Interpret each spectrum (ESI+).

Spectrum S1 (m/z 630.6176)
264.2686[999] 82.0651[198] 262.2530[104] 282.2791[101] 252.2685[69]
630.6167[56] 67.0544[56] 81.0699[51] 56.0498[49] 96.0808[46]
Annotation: Head-group and chain ions give ceramide: Cer 18:1;O2/24:1, C42H81NO3, [M+H-H2O]+. Retention time: 5.0 min.
Peak formulas, by exact mass: 56.0498 C3H6N+; 67.0544 C5H7+; 81.0699 C6H9+; 82.0651 C5H8N+; 96.0808 C6H10N+; 252.2685 C17H34N+; 262.2530 C18H32N+; 264.2686 C18H34N+; 282.2791 C18H36NO+; 630.6167 C42H80NO2+ (precursor)

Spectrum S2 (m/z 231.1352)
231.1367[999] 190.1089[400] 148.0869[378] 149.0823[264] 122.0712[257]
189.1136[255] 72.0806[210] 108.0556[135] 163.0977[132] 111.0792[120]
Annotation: Ion formula C11H15N6+; adduct and structure open. Another ion of the same compound would help confirm this. Retention time: 5.0 min.
Peak formulas, by exact mass: 72.0806 C4H10N+; 108.0556 C5H6N3+; 122.0712 C6H8N3+; 148.0869 C8H10N3+ (loss of C3H5N3); 149.0823 C7H9N4+ (loss of C4H6N2); 163.0977 C8H11N4+ (loss of C3H4N2); 189.1136 C10H13N4+ (loss of CH2N2); 190.1089 C9H12N5+ (loss of C2H3N); 231.1367 C11H15N6+ (precursor)

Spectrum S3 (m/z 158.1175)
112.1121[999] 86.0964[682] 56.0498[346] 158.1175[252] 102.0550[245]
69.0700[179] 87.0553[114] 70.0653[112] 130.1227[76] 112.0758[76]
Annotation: C8H16NO2+; most likely C8H15NO2 as [M+H]+. No structure assigned. Retention time: 5.0 min.
Chance of each structure for C8H15NO2 [M+H]+: 2-(ethenylamino)-4-methylpentanoic acid, C=CNC(CC(C)C)C(=O)O: 13%; 2-methyl-4-(2-methylpropyl)-1,3-oxazolidin-5-one, CC(C)CC1NC(C)OC1=O: 4%; something else: 83%
Peak formulas, by exact mass: 56.0498 C3H6N+; 69.0700 C5H9+ (loss of C3H7NO2); 70.0653 C4H8N+ (loss of C4H8O2); 86.0964 C5H12N+ (loss of C3H4O2); 102.0550 C4H8NO2+ (loss of C4H8); 112.0758 C6H10NO+ (loss of C2H6O); 112.1121 C7H14N+ (loss of CH2O2); 130.1227 C7H16NO+ (loss of CO); 158.1175 C8H16NO2+ (precursor)

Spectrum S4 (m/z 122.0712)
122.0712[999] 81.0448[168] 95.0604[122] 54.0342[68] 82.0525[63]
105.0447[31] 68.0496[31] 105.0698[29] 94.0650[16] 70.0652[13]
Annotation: Ion formula C6H8N3+; adduct and structure open. Retention time: 5.0 min.
Peak formulas, by exact mass: 54.0342 C3H4N+ (loss of C3H4N2); 68.0496 C4H6N+ (loss of C2H2N2); 81.0448 C4H5N2+ (loss of C2H3N); 95.0604 C5H7N2+ (loss of HCN); 105.0447 C6H5N2+ (loss of NH3); 122.0712 C6H8N3+ (precursor)

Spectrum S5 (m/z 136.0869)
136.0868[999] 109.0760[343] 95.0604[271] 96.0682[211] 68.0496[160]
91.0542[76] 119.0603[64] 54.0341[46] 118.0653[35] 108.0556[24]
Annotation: Ion formula C7H10N3+; adduct and structure open. Retention time: 5.1 min.
Peak formulas, by exact mass: 54.0341 C3H4N+ (loss of C4H6N2); 68.0496 C4H6N+ (loss of C3H4N2); 95.0604 C5H7N2+ (loss of C2H3N); 108.0556 C5H6N3+ (loss of C2H4); 109.0760 C6H9N2+ (loss of HCN); 119.0603 C7H7N2+ (loss of NH3); 136.0868 C7H10N3+ (precursor)

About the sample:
Source: Mus musculus
Acquired on: Q Exactive
Sample metadata: treatment: Trypanosoma cruzi infection; method: reverse phase C8, positive ESI, Q Exactive Plus, ddMS2; health: Chagas disease; setting: 5 cm from anus; time: 12 days post infection; material: large intestine tissue
Project: Mice GIMap Large-Intestine Positive
